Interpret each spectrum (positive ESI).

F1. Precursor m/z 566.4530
- 566.4542;99 precursor
- 184.0732;98
- 104.1068;999 C5H14NO+
- 86.0965;25
Result: The ion is C30H65NO6P+. Class: Glycerophospholipids. Confidence 0.99. Elutes at 751 s. CE 27.5.

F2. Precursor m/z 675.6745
- 338.3409;999 C22H44NO+
- 321.3145;408 C22H41O+
- 303.3039;333 C22H39+
- 163.1479;85 C12H19+
- 149.1324;129 C11H17+
- 135.1166;152 C10H15+
- 128.1067;95 C7H14NO+
- 125.1325;81 C9H17+
- 123.1167;86 C9H15+
- 121.1009;96 C9H13+
- 114.0913;108 C6H12NO+
- 111.1167;183 C8H15+
- 111.0802;87 C7H11O+
- 109.1011;139 C8H13+
- 100.0755;83 C5H10NO+
- 97.1011;280 C7H13+
- 95.0855;146 C7H11+
- 83.0854;250 C6H11+
- 81.0698;146 C6H9+
- 71.0856;122 C5H11+
- 69.0699;132 C5H9+
- 57.0702;117 C4H9+
Result: The ion is C44H87N2O2+. Confidence 0.99. Elutes at 751 s. CE 27.5.

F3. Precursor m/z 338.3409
- 338.3410;999 precursor
- 321.3145;549 C22H41O+ (loss of NH3)
- 303.3038;618 C22H39+ (loss of H2O + NH3)
- 149.1323;408 C11H17+ (loss of C11H27NO)
- 135.1165;492 C10H15+
- 128.1068;278 C7H14NO+
- 125.1322;249 C9H17+
- 123.1166;239 C9H15+
- 121.1009;324 C9H13+
- 114.0912;379 C6H12NO+
- 111.1167;523 C8H15+
- 111.0802;219 C7H11O+
- 109.1010;403 C8H13+
- 100.0755;247 C5H10NO+
- 97.1011;897 C7H13+
- 95.0854;507 C7H11+
- 85.1010;298 C6H13+
- 83.0854;813 C6H11+
- 81.0698;456 C6H9+
- 71.0856;436 C5H11+
- 69.0699;514 C5H9+
- 57.0702;522 C4H9+
Result: The ion is C22H44NO+. May be an in-source fragment. Confidence 1.00. Elutes at 752 s. CE 27.5.

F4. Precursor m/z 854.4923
- 669.4846;136
- 647.4992;36
- 207.9980;999 C3H8NNaO6P+
- 184.0730;157
- 120.9660;227
- 119.0856;32
- 110.0210;77 C3H5NNaO2+
Result: Likely formula C46H74NO10P ([M+Na]+, ion C46H74NNaO10P+). Confidence 0.99. Elutes at 755 s. CE 27.5.

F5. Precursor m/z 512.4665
- 512.4667;743 precursor
- 453.3930;91 C28H53O4+ (loss of C3H9N)
- 144.1020;36
- 133.0856;30
- 89.0597;30
- 85.1010;21
- 85.0284;999 C4H5O2+
- 60.0810;137 C3H10N+
- 56.9406;32
Result: Level 3: CAR 24:0 | C31H61NO4 | [M+H]+. Elutes at 759 s. CE 27.5.

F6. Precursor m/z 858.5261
- 673.5147;863
- 549.3334;187 C31H50O6P+
- 387.2890;980 C25H39O3+
- 203.1795;621 C15H23+
- 192.0025;183
- 184.0733;367
- 145.1008;194 C11H13+
- 133.1005;324 C10H13+
- 131.0858;260 C10H11+
- 119.0855;893 C9H11+
- 117.0700;180 C9H9+
- 109.1011;191 C8H13+
- 107.0858;202 C8H11+
- 105.0694;391 C8H9+
- 95.0854;676 C7H11+
- 93.0698;693 C7H9+
- 91.0541;999 C7H7+
- 88.0392;212 C3H6NO2+
- 81.0697;735 C6H9+
- 79.0542;665 C6H7+
- 69.0700;210 C5H9+
- 67.0543;694 C5H7+
Result: Lipid: PS 42:9 (C48H76NO10P, [M+H]+). Elutes at 760 s. CE 27.5.

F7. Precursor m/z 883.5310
- 872.5617;112
- 840.1290;124
- 824.4600;117
- 623.5027;495
- 599.1389;125
- 337.2731;999 C21H37O3+
- 252.7882;114
- 203.1789;183 C15H23+
- 147.1163;176 C11H15+
- 133.1011;225 C10H13+
- 121.1008;165 C9H13+
- 119.0852;151 C9H11+
- 109.1011;140 C8H13+
- 107.0853;164 C8H11+
- 95.0855;494 C7H11+
- 93.0697;128 C7H9+
- 91.0540;104 C7H7+
- 91.0270;89
- 81.0699;820 C6H9+
- 79.0544;147 C6H7+
- 67.0543;386 C5H7+
- 60.9441;84
Result: Likely formula C47H79O13P ([M+H]+, ion C47H80O13P+). Class: Glycerophospholipids. Confidence 0.96. Elutes at 761 s. CE 27.5.

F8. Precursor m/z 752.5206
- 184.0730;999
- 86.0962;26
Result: The ion is C42H75NO8P+. Confidence 0.91. Elutes at 761 s. CE 27.5.

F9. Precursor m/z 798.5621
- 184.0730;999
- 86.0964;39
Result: Lipid PC 36:4;O (C44H80NO9P, [M+H]+); chains and positions are not fixed. Confidence 0.98. Elutes at 761 s. CE 27.5.

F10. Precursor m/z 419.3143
- 167.0335;53 C8H7O4+
- 149.0231;775 C8H5O3+
- 127.1479;47 C9H19+
- 85.1011;607 C6H13+
- 71.0855;999 C5H11+
- 57.0702;451 C4H9+
Result: C26H43O4+ fits the precursor and fragments; [M+H]+ of C26H42O4. Structure not assigned. Elutes at 762 s. CE 27.5.

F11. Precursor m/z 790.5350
- 649.5176;54 C43H69O4+ (loss of C2H8NO4P)
- 185.0772;48
- 184.0731;999
- 133.0861;45
- 131.0852;67 C10H11+
- 129.0694;43 C10H9+
- 107.0850;39
- 105.0700;54 C8H9+
- 95.0852;61 C7H11+
- 86.0950;35
- 81.0698;84 C6H9+
- 67.0544;69 C5H7+
- 52.0381;31
Result: The ion is C45H77NO8P+. Confidence 1.00. Elutes at 763 s. CE 27.5.

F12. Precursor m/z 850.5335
- 791.4630;23
- 667.4661;298
- 577.5184;54
- 551.5012;28
- 184.0731;999
- 146.9815;273 C2H5NaO4P+
- 95.0854;35
- 86.0963;170 C5H12N+
- 81.0698;22
- 67.0543;20
Result: The ion is C48H78NNaO8P+. Confidence 0.97. Elutes at 764 s. CE 27.5.

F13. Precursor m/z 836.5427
- 647.5026;702
- 356.3438;70
- 337.2722;87 C21H37O3+
- 184.0731;999
- 167.9360;61
- 147.1160;65 C11H15+
- 145.1011;65 C11H13+
- 123.1164;100 C9H15+
- 114.1172;65
- 109.9761;63
- 109.1013;90 C8H13+
- 109.0296;55
- 107.0853;100 C8H11+
- 95.0853;250 C7H11+
- 81.0697;158 C6H9+
- 67.0542;141 C5H7+
- 56.9538;55
Result: Fragments are those of a phosphatidylglycerol (or its isomer BMP). Mass fits PG 40:8, C46H75O10P, as [M+NH4]+. Only the total of carbons and double bonds is known. Elutes at 765 s. CE 27.5.

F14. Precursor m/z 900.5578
- 623.5029;999
- 603.5293;162
- 601.5142;254
- 337.2730;968 C21H37O3+
- 203.1791;201 C15H23+
- 147.1160;72 C11H15+
- 135.1166;80 C10H15+
- 133.1011;165 C10H13+
- 123.1165;174 C9H15+
- 121.1010;231 C9H13+
- 119.0853;245 C9H11+
- 109.1014;240 C8H13+
- 107.0855;118 C8H11+
- 105.0699;83 C8H9+
- 95.0854;419 C7H11+
- 93.0698;141 C7H9+
- 91.0541;144 C7H7+
- 83.0855;139 C6H11+
- 81.0699;349 C6H9+
- 79.0541;80 C6H7+
- 69.0699;172 C5H9+
- 67.0544;320 C5H7+
Result: Fragments are those of a phosphatidylinositol. Mass fits PI 38:6, C47H79O13P, as [M+NH4]+. Sum composition; the individual chains are not resolved. Elutes at 768 s. CE 27.5.

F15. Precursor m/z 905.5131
- 645.4843;100
- 633.3527;25
- 623.4979;35
- 606.5460;32
- 605.5479;126
- 603.5322;88
- 337.2723;48
- 283.0183;999 C6H13NaO9P+
- 282.9882;48
- 265.0075;23
- 209.1678;22
- 158.1459;23
- 109.1012;32
- 97.1012;30
- 95.0854;106 C7H11+
- 93.0701;26
- 81.0700;49 C6H9+
- 67.0545;35
Result: Lipid PI 38:6 (C47H79O13P, [M+Na]+); chains and positions are not fixed. Confidence 0.93. Elutes at 769 s. CE 27.5.

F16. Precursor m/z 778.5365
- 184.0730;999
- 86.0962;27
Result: Likely formula C44H76NO8P ([M+H]+, ion C44H77NO8P+). Confidence 0.92. Elutes at 771 s. CE 27.5.

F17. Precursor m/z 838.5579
- 555.4897;35
- 412.1941;46
- 387.2908;55 C25H39O3+
- 385.2730;507 C25H37O3+
- 339.2884;999 C21H39O3+
- 337.2715;190
- 207.2135;34
- 184.0733;214
- 135.1170;39
- 133.1008;40 C10H13+
- 131.0859;50 C10H11+
- 123.1176;32
- 109.1010;51 C8H13+
- 107.0855;46 C8H11+
- 95.0856;42 C7H11+
- 83.0853;30
- 81.0696;47 C6H9+
- 79.0543;42 C6H7+
- 67.0544;37
Result: Likely formula C46H80NO10P ([M+H]+, ion C46H81NO10P+). Confidence 0.93. Elutes at 779 s. CE 27.5.

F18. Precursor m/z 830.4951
- 645.4790;38
- 207.9978;251 C3H8NNaO6P+
- 186.0780;58
- 185.0768;188
- 184.0731;999
- 120.9660;57
- 86.0964;50 C5H12N+
Result: The ion is C44H74NNaO10P+. Another ion of the same compound would help confirm this. Confidence 0.91. Elutes at 780 s. CE 27.5.

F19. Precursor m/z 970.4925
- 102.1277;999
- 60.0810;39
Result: No annotation. Elutes at 780 s. CE 27.5.

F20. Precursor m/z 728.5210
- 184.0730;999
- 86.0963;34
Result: Lipid PC 32:3 (C40H74NO8P, [M+H]+); chains and positions are not fixed. Confidence 0.97. Elutes at 780 s. CE 27.5.

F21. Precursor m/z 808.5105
- 623.5029;512
- 350.2667;66
- 337.2726;786 C21H37O3+
- 263.2372;123 C18H31O+
- 203.1793;203 C15H23+
- 184.0733;999
- 135.1165;70 C10H15+
- 133.1012;185 C10H13+
- 131.0851;67 C10H11+
- 123.1167;125 C9H15+
- 121.1011;155 C9H13+
- 119.0858;266 C9H11+
- 109.1012;136 C8H13+
- 107.0855;113 C8H11+
- 105.0699;185 C8H9+
- 95.0855;334 C7H11+
- 93.0697;146 C7H9+
- 91.0542;188 C7H7+
- 83.0855;114 C6H11+
- 81.0698;416 C6H9+
- 69.0701;71 C5H9+
- 67.0543;287 C5H7+
Result: PS 38:6, C44H74NO10P, [M+H]+; phosphatidylserine by its class-specific fragments. Elutes at 782 s. CE 27.5.

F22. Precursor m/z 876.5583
- 833.6293;35
- 655.5950;37
- 599.5033;999 C39H67O4+
- 577.5161;54 C37H69O4+
- 507.8564;28
- 337.2763;32
- 263.2363;108 C18H31O+
- 163.1487;32
- 137.1325;51 C10H17+
- 135.1167;42 C10H15+
- 123.1167;124 C9H15+
- 109.1013;130 C8H13+
- 107.0852;38
- 97.1014;52 C7H13+
- 95.0856;134 C7H11+
- 93.0697;25
- 83.0857;45 C6H11+
- 81.0697;235 C6H9+
- 69.0699;36
- 67.0544;145 C5H7+
- 51.0208;20
Result: PI 36:4, C45H79O13P, [M+NH4]+; phosphatidylinositol by its class-specific fragments. Elutes at 783 s. CE 27.5.

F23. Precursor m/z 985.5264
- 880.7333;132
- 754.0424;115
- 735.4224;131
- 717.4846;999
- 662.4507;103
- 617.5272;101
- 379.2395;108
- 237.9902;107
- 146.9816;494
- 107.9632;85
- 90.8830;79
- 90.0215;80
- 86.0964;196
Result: Unknown. Elutes at 784 s. CE 27.5.

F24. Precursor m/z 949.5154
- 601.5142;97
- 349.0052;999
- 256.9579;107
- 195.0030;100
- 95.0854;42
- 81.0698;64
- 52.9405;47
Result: No annotation. Elutes at 785 s. CE 27.5.

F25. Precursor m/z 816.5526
- 184.0731;999
- 86.0964;51 C5H12N+
Result: The ion is C47H79NO8P+. Class: Glycerophospholipids. Confidence 0.93. Elutes at 786 s. CE 27.5.

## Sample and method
MS platform: Thermo Q Exactive Orbitrap
Run type: pooled QC
Method: positive mode
Run details: material: Heart; chromatography: Reversed phase; Imtakt Cadenza CD-C18 (150 x 2.1mm, 3um); treatment: High Fat Diet
Title: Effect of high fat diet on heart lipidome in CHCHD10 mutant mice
